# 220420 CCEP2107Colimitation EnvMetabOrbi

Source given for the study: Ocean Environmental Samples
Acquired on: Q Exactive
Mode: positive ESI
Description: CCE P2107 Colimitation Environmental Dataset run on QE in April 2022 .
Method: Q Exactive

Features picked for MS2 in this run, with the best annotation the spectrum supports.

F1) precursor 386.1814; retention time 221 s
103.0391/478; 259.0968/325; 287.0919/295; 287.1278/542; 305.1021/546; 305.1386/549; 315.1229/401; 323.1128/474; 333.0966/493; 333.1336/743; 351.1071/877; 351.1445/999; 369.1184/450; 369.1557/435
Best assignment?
C18H28NO8+; most likely C18H24O8 as [M+NH4]+. No structure assigned.
Peak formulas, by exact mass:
  369.1557 = C18H25O8+ (NH3 lost)
  351.1445 = C18H23O7+ (H2O + NH3 lost)
  333.1336 = C18H21O6+ (2 H2O + NH3 lost)
  323.1128 = C16H19O7+ (C2H9NO lost)
  315.1229 = C18H19O5+ (H9NO3 lost)
  305.1386 = C17H21O5+ (CH7NO3 lost)
  305.1021 = C16H17O6+ (C2H11NO2 lost)
  287.1278 = C17H19O4+ (CH9NO4 lost)
  287.0919 = C16H15O5+ (C2H13NO3 lost)
  259.0968 = C15H15O4+ (C3H13NO4 lost)
  103.0391 = C4H7O3+

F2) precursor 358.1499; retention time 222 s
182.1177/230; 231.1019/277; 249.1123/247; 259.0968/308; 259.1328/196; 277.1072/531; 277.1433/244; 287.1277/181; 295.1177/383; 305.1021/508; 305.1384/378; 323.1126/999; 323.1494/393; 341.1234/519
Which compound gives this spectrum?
The ion is C16H24NO8+.
Peak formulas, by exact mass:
  341.1234 = C16H21O8+ (NH3 lost)
  323.1126 = C16H19O7+ (H2O + NH3 lost)
  305.1021 = C16H17O6+ (2 H2O + NH3 lost)
  295.1177 = C15H19O6+ (CH5NO2 lost)
  277.1072 = C15H17O5+ (CH7NO3 lost)
  259.0968 = C15H15O4+ (CH9NO4 lost)
  249.1123 = C14H17O4+ (C2H7NO4 lost)
  231.1019 = C14H15O3+ (C2H9NO5 lost)
  182.1177 = C10H16NO2+ (C6H8O6 lost)

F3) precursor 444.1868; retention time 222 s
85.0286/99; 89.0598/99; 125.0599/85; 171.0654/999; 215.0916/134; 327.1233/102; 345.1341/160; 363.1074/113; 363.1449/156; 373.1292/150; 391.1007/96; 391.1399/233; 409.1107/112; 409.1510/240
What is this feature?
C20H30NO10+; most likely C20H26O10 as [M+NH4]+. No structure assigned.
Peak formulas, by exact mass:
  391.1399 = C20H23O8+ (2 H2O + NH3 lost)
  373.1292 = C20H21O7+ (H9NO3 lost)
  363.1449 = C19H23O7+ (CH7NO3 lost)
  363.1074 = C18H19O8+ (C2H11NO2 lost)
  345.1341 = C19H21O6+ (CH9NO4 lost)
  327.1233 = C19H19O5+ (CH11NO5 lost)
  215.0916 = C10H15O5+
  171.0654 = C8H11O4+
  125.0599 = C7H9O2+
  89.0598 = C4H9O2+
  85.0286 = C4H5O2+
